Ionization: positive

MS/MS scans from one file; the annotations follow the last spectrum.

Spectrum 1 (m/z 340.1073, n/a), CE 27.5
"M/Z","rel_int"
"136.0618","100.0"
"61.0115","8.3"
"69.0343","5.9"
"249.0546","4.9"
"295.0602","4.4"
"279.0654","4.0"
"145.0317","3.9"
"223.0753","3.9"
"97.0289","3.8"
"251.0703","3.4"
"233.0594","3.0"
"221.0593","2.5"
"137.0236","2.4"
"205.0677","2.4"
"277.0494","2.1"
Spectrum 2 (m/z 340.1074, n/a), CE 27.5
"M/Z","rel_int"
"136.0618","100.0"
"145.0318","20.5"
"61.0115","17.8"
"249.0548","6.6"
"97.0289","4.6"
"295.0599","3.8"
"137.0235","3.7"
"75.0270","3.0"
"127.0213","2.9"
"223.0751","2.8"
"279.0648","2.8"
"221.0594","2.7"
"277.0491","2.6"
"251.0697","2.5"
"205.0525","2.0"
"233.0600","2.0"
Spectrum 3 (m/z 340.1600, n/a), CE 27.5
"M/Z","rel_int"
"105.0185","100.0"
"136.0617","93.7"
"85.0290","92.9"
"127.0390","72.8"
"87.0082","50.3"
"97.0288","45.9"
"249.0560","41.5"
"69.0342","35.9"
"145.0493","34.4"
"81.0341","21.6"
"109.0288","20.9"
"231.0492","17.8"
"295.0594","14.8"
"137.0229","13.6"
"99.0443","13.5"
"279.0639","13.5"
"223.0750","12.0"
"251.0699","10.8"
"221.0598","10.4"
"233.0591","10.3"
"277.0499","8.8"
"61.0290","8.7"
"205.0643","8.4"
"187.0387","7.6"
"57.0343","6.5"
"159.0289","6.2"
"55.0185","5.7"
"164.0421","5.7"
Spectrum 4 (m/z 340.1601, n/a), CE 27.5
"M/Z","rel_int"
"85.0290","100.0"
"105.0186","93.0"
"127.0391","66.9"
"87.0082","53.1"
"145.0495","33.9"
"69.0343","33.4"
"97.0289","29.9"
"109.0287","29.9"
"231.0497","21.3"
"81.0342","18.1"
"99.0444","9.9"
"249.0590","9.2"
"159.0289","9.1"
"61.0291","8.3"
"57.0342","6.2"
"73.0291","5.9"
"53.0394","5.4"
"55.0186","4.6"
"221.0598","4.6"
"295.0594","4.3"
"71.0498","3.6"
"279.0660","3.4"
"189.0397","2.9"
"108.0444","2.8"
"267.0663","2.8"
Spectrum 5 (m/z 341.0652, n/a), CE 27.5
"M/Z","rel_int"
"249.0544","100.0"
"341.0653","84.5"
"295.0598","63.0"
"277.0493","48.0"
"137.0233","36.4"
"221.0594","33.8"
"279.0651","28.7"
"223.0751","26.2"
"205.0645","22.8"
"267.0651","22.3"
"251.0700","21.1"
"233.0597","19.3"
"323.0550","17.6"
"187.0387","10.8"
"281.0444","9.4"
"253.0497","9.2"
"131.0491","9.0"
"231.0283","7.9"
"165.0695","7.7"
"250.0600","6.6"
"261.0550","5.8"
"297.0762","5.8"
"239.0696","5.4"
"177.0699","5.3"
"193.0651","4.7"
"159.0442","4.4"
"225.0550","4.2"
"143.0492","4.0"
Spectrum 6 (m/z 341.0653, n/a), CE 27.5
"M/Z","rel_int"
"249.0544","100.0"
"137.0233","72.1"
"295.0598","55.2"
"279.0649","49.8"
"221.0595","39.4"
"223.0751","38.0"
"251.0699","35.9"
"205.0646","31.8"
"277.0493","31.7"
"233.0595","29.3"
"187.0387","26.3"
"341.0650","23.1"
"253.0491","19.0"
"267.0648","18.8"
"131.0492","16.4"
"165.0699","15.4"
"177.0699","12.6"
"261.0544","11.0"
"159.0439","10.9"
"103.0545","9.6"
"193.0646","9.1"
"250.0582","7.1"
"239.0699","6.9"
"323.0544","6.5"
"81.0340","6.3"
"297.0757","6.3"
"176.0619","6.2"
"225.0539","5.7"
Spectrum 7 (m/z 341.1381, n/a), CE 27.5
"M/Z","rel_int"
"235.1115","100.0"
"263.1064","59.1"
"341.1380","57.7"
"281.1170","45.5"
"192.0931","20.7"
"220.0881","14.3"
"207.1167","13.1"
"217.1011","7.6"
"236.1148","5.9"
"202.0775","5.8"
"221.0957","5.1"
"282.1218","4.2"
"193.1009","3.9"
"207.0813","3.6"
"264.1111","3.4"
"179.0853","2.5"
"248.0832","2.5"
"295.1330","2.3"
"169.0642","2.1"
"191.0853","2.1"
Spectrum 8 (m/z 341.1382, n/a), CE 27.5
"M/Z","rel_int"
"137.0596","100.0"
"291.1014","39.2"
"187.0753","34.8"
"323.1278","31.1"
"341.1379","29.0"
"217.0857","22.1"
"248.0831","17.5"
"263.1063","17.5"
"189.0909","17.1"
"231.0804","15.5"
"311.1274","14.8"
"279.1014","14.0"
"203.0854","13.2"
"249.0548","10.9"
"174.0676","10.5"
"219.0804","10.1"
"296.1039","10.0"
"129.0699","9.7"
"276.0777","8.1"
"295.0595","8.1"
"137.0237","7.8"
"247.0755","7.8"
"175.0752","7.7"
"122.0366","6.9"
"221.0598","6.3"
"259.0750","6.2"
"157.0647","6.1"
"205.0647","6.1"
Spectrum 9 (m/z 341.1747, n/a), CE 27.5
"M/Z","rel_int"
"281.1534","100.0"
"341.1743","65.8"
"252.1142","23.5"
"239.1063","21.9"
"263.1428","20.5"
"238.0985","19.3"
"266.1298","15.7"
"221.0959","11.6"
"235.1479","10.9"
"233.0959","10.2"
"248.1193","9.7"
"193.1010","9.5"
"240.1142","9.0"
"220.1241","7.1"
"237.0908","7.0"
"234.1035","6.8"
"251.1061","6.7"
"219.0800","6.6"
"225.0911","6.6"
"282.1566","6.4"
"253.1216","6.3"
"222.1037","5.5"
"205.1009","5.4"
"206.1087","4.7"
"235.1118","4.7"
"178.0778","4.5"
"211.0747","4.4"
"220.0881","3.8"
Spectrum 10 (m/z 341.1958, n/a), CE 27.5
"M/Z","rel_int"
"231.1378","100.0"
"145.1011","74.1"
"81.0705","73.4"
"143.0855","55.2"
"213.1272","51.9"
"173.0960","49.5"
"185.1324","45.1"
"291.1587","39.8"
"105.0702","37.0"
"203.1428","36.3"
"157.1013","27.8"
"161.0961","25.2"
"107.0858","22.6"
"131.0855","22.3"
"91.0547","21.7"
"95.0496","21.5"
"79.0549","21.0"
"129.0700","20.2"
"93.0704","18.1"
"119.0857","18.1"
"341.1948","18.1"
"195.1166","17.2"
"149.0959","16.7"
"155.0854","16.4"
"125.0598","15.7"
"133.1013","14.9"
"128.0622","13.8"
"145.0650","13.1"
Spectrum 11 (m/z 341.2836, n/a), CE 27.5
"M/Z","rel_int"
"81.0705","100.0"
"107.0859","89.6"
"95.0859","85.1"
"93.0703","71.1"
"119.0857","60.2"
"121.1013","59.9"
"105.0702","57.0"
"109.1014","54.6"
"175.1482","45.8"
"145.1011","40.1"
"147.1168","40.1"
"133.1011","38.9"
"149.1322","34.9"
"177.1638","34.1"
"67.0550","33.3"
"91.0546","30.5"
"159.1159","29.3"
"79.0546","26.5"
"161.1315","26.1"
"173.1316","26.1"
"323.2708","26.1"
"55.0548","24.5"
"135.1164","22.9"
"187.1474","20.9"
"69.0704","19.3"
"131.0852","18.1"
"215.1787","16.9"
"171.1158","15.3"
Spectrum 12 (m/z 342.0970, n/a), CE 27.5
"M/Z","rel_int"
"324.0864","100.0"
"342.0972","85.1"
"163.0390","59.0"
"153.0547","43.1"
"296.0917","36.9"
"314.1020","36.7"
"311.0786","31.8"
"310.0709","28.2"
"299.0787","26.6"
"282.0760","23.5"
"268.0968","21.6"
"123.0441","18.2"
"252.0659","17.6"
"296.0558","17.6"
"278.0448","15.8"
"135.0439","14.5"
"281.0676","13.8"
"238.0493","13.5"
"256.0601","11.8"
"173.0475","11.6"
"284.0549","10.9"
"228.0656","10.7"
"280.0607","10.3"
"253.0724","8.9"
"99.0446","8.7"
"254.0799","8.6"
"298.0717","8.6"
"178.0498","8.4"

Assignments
1 (340.1073): Likely formula C13H17N5O4S ([M+H]+, ion C13H18N5O4S+). Confidence 0.98.
Chance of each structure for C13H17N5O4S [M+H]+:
  acemta#2, CSCC1OC(n2cnc3c(N)ncnc32)C(O)C1OC(C)=O: 0.18
  acemta#1, CSCC1OC(n2cnc3c(N)ncnc32)C(OC(C)=O)C1O: 0.09
  something else: 0.73
Peaks:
  m/z 61.0115 C2H5S+
  m/z 69.0343 C4H5O+
  m/z 136.0618 C5H6N5+
2 (340.1074): Likely formula C13H17N5O4S ([M+H]+, ion C13H18N5O4S+). Confidence 0.98.
Chance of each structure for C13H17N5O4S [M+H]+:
  acemta#2, CSCC1OC(n2cnc3c(N)ncnc32)C(O)C1OC(C)=O: 0.18
  acemta#1, CSCC1OC(n2cnc3c(N)ncnc32)C(OC(C)=O)C1O: 0.09
  something else: 0.73
Peaks:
  m/z 61.0115 C2H5S+
  m/z 97.0289 C5H5O2+
  m/z 136.0618 C5H6N5+
  m/z 145.0318 C6H9O2S+
3 (340.1600): Likely formula C13H22O9 ([M+NH4]+, ion C13H26NO9+). Confidence 0.95.
Chance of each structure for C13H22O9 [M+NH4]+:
  CCCCOC1OC(COC(=O)CC(=O)O)C(O)C(O)C1O (in silico): 0.11
  CC(C)COC1OC(COC(=O)CC(=O)O)C(O)C(O)C1O (in silico): 0.03
  something else: 0.86
Peaks:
  m/z 55.0185 C3H3O+
  m/z 57.0343 C3H5O+
  m/z 61.0290 C2H5O2+
  m/z 69.0342 C4H5O+
  m/z 81.0341 C5H5O+
  m/z 85.0290 C4H5O2+
  m/z 87.0082 C3H3O3+
  m/z 97.0288 C5H5O2+
  m/z 99.0443 C5H7O2+
  m/z 105.0185 C3H5O4+
  m/z 109.0288 C6H5O2+
  m/z 127.0390 C6H7O3+
  m/z 137.0229 C7H5O3+
  m/z 145.0493 C6H9O4+
  m/z 159.0289 C6H7O5+
  m/z 187.0387 C11H7O3+
4 (340.1601): Likely formula C13H22O9 ([M+NH4]+, ion C13H26NO9+).
Chance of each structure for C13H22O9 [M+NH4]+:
  CCCCOC1OC(COC(=O)CC(=O)O)C(O)C(O)C1O (in silico): 0.11
  CC(C)COC1OC(COC(=O)CC(=O)O)C(O)C(O)C1O (in silico): 0.03
  something else: 0.86
Peaks:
  m/z 53.0394 C4H5+
  m/z 55.0186 C3H3O+
  m/z 57.0342 C3H5O+
  m/z 61.0291 C2H5O2+
  m/z 69.0343 C4H5O+
  m/z 73.0291 C3H5O2+
  m/z 81.0342 C5H5O+
  m/z 85.0290 C4H5O2+
  m/z 87.0082 C3H3O3+
  m/z 97.0289 C5H5O2+
  m/z 99.0444 C5H7O2+
  m/z 105.0186 C3H5O4+
  m/z 109.0287 C6H5O2+
  m/z 127.0391 C6H7O3+
  m/z 145.0495 C6H9O4+
  m/z 159.0289 C6H7O5+
5 (341.0652): Composition C18H13O7+; not identified further.
Chance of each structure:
  Przewalskinic acid A, O=C(O)C=Cc1ccc(O)c2c1C(C(=O)O)C(c1ccc(O)c(O)c1)O2 as [M+H-H2O]+: 0.30
  Salvianolic acid G, O=C(O)C1Cc2ccc(O)c3c2C(=Cc2ccc(O)c(O)c2O3)C1=O as [M+H]+: 0.07
  O=C(O)C=Cc1ccc(O)c(O)c1C(=Cc1ccc(O)c(O)c1)C(=O)O as [M+H-H2O]+: 0.04
  something else: 0.59
Peaks:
  m/z 131.0491 C9H7O+
  m/z 137.0233 C7H5O3+
  m/z 143.0492 C10H7O+
  m/z 159.0442 C10H7O2+
  m/z 165.0695 C13H9+
  m/z 177.0699 C14H9+
  m/z 187.0387 C11H7O3+
  m/z 193.0651 C14H9O+
  m/z 205.0645 C15H9O+
  m/z 221.0594 C15H9O2+
  m/z 223.0751 C15H11O2+
  m/z 225.0550 C14H9O3+
  m/z 231.0283 C12H7O5+
  m/z 233.0597 C16H9O2+
  m/z 249.0544 C16H9O3+ (C2H4O4 lost)
  m/z 251.0700 C16H11O3+ (C2H2O4 lost)
  m/z 253.0497 C15H9O4+ (C3H4O3 lost)
  m/z 261.0550 C17H9O3+ (CH4O4 lost)
  m/z 267.0651 C16H11O4+ (C2H2O3 lost)
  m/z 277.0493 C17H9O4+ (CH2O2 + H2O lost)
  m/z 279.0651 C17H11O4+ (CH2O3 lost)
  m/z 281.0444 C16H9O5+ (C2H4O2 lost)
  m/z 295.0598 C17H11O5+ (CH2O2 lost)
  m/z 297.0762 C17H13O5+ (CO2 lost)
  m/z 323.0550 C18H11O6+ (H2O lost)
  m/z 341.0653 C18H13O7+ precursor
6 (341.0653): Composition C18H13O7+; not identified further. Confidence 0.99.
Peaks:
  m/z 81.0340 C5H5O+
  m/z 103.0545 C8H7+
  m/z 131.0492 C9H7O+
  m/z 137.0233 C7H5O3+
  m/z 159.0439 C10H7O2+
  m/z 165.0699 C13H9+
  m/z 177.0699 C14H9+
  m/z 187.0387 C11H7O3+
  m/z 193.0646 C14H9O+
  m/z 205.0646 C15H9O+
  m/z 221.0595 C15H9O2+
  m/z 223.0751 C15H11O2+
  m/z 233.0595 C16H9O2+
  m/z 239.0699 C15H11O3+
  m/z 249.0544 C16H9O3+ (C2H4O4 lost)
  m/z 251.0699 C16H11O3+ (C2H2O4 lost)
  m/z 253.0491 C15H9O4+ (C3H4O3 lost)
  m/z 261.0544 C17H9O3+ (CH4O4 lost)
  m/z 267.0648 C16H11O4+ (C2H2O3 lost)
  m/z 277.0493 C17H9O4+ (CH2O2 + H2O lost)
  m/z 279.0649 C17H11O4+ (CH2O3 lost)
  m/z 295.0598 C17H11O5+ (CH2O2 lost)
  m/z 297.0757 C17H13O5+ (CO2 lost)
  m/z 323.0544 C18H11O6+ (H2O lost)
  m/z 341.0650 C18H13O7+ precursor
7 (341.1381): Composition C20H21O5+; not identified further. Confidence 0.99.
Peaks:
  m/z 192.0931 C15H12+•
  m/z 207.1167 C16H15+
  m/z 217.1011 C17H13+
  m/z 220.0881 C16H12O+•
  m/z 221.0957 C16H13O+
  m/z 235.1115 C17H15O+
  m/z 263.1064 C18H15O2+ (C2H6O3 lost)
  m/z 281.1170 C18H17O3+ (C2H4O2 lost)
  m/z 341.1380 C20H21O5+ precursor
8 (341.1382): Composition C20H21O5+; not identified further.
Peaks:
  m/z 129.0699 C10H9+
  m/z 137.0237 C7H5O3+
  m/z 137.0596 C8H9O2+
  m/z 157.0647 C11H9O+
  m/z 174.0676 C11H10O2+•
  m/z 175.0752 C11H11O2+
  m/z 187.0753 C12H11O2+
  m/z 189.0909 C12H13O2+
  m/z 203.0854 C16H11+
  m/z 205.0647 C15H9O+
  m/z 217.0857 C13H13O3+
  m/z 219.0804 C16H11O+
  m/z 221.0598 C15H9O2+
  m/z 231.0804 C17H11O+
  m/z 247.0755 C17H11O2+ (C3H10O3 lost)
  m/z 248.0831 C17H12O2+•
  m/z 259.0750 C18H11O2+ (C2H10O3 lost)
  m/z 263.1063 C18H15O2+ (C2H6O3 lost)
  m/z 279.1014 C18H15O3+ (C2H6O2 lost)
  m/z 291.1014 C19H15O3+ (CH6O2 lost)
  m/z 296.1039 C18H16O4+•
  m/z 311.1274 C19H19O4+ (CH2O lost)
  m/z 323.1278 C20H19O4+ (H2O lost)
  m/z 341.1379 C20H21O5+ precursor
9 (341.1747): Composition C21H25O4+; not identified further.
Peaks:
  m/z 193.1010 C15H13+
  m/z 205.1009 C16H13+
  m/z 211.0747 C14H11O2+
  m/z 221.0959 C16H13O+
  m/z 225.0911 C15H13O2+
  m/z 235.1118 C17H15O+
  m/z 235.1479 C18H19+
  m/z 237.0908 C16H13O2+
  m/z 238.0985 C16H14O2+•
  m/z 239.1063 C16H15O2+
  m/z 251.1061 C17H15O2+ (C4H10O2 lost)
  m/z 252.1142 C17H16O2+•
  m/z 263.1428 C19H19O+ (C2H6O3 lost)
  m/z 266.1298 C18H18O2+•
  m/z 281.1534 C19H21O2+ (C2H4O2 lost)
  m/z 341.1743 C21H25O4+ precursor
10 (341.1958): Likely formula C18H28O6 ([M+H]+, ion C18H29O6+).
Peaks:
  m/z 79.0549 C6H7+
  m/z 81.0705 C6H9+
  m/z 91.0547 C7H7+
  m/z 93.0704 C7H9+
  m/z 95.0496 C6H7O+
  m/z 105.0702 C8H9+
  m/z 107.0858 C8H11+
  m/z 119.0857 C9H11+
  m/z 125.0598 C7H9O2+
  m/z 128.0622 C10H8+•
  m/z 129.0700 C10H9+
  m/z 131.0855 C10H11+
  m/z 133.1013 C10H13+
  m/z 143.0855 C11H11+
  m/z 145.0650 C10H9O+
  m/z 145.1011 C11H13+
  m/z 149.0959 C10H13O+
  m/z 155.0854 C12H11+
  m/z 157.1013 C12H13+
  m/z 161.0961 C11H13O+
  m/z 173.0960 C12H13O+
  m/z 185.1324 C14H17+
  m/z 195.1166 C15H15+
  m/z 203.1428 C14H19O+
  m/z 213.1272 C15H17O+
  m/z 231.1378 C15H19O2+
  m/z 291.1587 C17H23O4+ (CH6O2 lost)
  m/z 341.1948 C18H29O6+ precursor
11 (341.2836): Composition C24H37O+; not identified further. Confidence 1.00.
Peaks:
  m/z 55.0548 C4H7+
  m/z 67.0550 C5H7+
  m/z 69.0704 C5H9+
  m/z 79.0546 C6H7+
  m/z 81.0705 C6H9+
  m/z 91.0546 C7H7+
  m/z 93.0703 C7H9+
  m/z 95.0859 C7H11+
  m/z 105.0702 C8H9+
  m/z 107.0859 C8H11+
  m/z 109.1014 C8H13+
  m/z 119.0857 C9H11+
  m/z 121.1013 C9H13+
  m/z 131.0852 C10H11+
  m/z 133.1011 C10H13+
  m/z 135.1164 C10H15+
  m/z 145.1011 C11H13+
  m/z 147.1168 C11H15+
  m/z 149.1322 C11H17+
  m/z 175.1482 C13H19+
  m/z 177.1638 C13H21+
12 (342.0970): Composition C18H16NO6+; not identified further. Confidence 0.99.
Peaks:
  m/z 99.0446 C5H7O2+
  m/z 123.0441 C7H7O2+
  m/z 135.0439 C8H7O2+
  m/z 153.0547 C8H9O3+
  m/z 163.0390 C9H7O3+
  m/z 173.0475 C10H7NO2+•
  m/z 178.0498 C9H8NO3+
  m/z 228.0656 C13H10NO3+
  m/z 238.0493 C14H8NO3+
  m/z 252.0659 C15H10NO3+ (C3H6O3 lost)
  m/z 256.0601 C14H10NO4+ (C4H6O2 lost)
  m/z 268.0968 C16H14NO3+ (C2H2O3 lost)
  m/z 280.0607 C16H10NO4+ (C2H6O2 lost)
  m/z 282.0760 C16H12NO4+ (C2H4O2 lost)
  m/z 284.0549 C15H10NO5+ (C3H6O lost)
  m/z 296.0558 C16H10NO5+ (C2H6O lost)
  m/z 296.0917 C17H14NO4+ (CH2O2 lost)
  m/z 298.0717 C16H12NO5+ (C2H4O lost)
  m/z 299.0787 C16H13NO5+•
  m/z 310.0709 C17H12NO5+ (CH4O lost)
  m/z 311.0786 C17H13NO5+•
  m/z 314.1020 C17H16NO5+ (CO lost)
  m/z 324.0864 C18H14NO5+ (H2O lost)
  m/z 342.0972 C18H16NO6+ precursor
